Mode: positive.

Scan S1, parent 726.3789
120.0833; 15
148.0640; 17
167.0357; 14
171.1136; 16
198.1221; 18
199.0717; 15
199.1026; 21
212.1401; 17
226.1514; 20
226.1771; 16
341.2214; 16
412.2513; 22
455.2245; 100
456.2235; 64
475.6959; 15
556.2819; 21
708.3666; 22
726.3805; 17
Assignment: Formula C37H49F2N7O6 ([M+H]+), rings plus double bonds: 16. No structure assigned. RT 161 s.

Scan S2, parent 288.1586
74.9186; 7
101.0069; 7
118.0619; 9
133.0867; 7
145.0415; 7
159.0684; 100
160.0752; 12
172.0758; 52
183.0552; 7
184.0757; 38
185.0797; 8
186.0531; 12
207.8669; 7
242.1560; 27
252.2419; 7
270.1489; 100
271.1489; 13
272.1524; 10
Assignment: Best formula C17H21NO3 as [M+H]+; not identified further. RT 253 s.

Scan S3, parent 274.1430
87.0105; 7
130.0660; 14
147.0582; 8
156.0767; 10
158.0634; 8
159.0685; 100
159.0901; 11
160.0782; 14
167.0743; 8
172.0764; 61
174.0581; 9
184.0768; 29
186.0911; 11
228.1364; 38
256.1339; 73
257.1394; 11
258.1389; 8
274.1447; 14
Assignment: Assigned ions: 256.1339 C16H18NO2+, 184.0768 C12H10NO+, 172.0764 C11H10NO+, 130.0660 C9H8N+. Ion C16H20NO3+, likely [M+H]+ of C16H19NO3; structure open. Class: Quinolines and derivatives. (p = 0.99). RT 236 s.
Possible structures for C16H19NO3 [M+H]+ (probability): O=C(O)CCCCCCc1cc(=O)c2ccccc2[nH]1 (in silico): 17%; 2-hexyl-4-oxo-3H-quinoline-3-carboxylic acid, CCCCCCC1=Nc2ccccc2C(=O)C1C(=O)O: 7%; 3-hydroxy-3-(2-oxocyclooctyl)-1H-indol-2-one, O=C1CCCCCCC1C1(O)C(=O)Nc2ccccc21: 5%; 8-hexyl-4-oxo-1H-quinoline-2-carboxylic acid, CCCCCCc1cccc2c(=O)cc(C(=O)O)[nH]c12: 5%; 7-(4-phenyl-1,3-oxazol-2-yl)heptanoic acid, O=C(O)CCCCCCc1nc(-c2ccccc2)co1: 4%; not listed: 62%

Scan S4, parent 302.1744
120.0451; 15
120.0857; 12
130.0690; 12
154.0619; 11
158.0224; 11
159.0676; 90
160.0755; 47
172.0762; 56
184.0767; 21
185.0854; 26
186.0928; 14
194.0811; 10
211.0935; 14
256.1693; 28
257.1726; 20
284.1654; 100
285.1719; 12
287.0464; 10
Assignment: Assigned ions: 284.1654 C18H22NO2+, 172.0762 C11H10NO+, 160.0755 C10H10NO+. Ion C18H24NO3+, likely [M+H]+ of C18H23NO3; structure open. (p = 1.00). RT 273 s.

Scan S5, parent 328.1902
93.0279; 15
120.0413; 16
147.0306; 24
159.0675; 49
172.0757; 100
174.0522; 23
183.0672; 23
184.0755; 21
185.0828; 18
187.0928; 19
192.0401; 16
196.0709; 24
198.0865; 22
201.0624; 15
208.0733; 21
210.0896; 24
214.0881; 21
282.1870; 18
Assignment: Assigned ions: 214.0881 C13H12NO2+, 210.0896 C14H12NO+, 184.0755 C12H10NO+, 172.0757 C11H10NO+. Ion formula C20H26NO3+; adduct and structure open. (p = 0.98). RT 315 s.

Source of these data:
Organism listed for the study: Homo sapiens
Acquired on: maXis
Preparation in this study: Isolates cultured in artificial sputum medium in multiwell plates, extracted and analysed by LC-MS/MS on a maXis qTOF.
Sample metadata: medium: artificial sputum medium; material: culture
Title: CF Strains ASM Media
Keywords: Cystic Fibrosis, isolates, pathogen
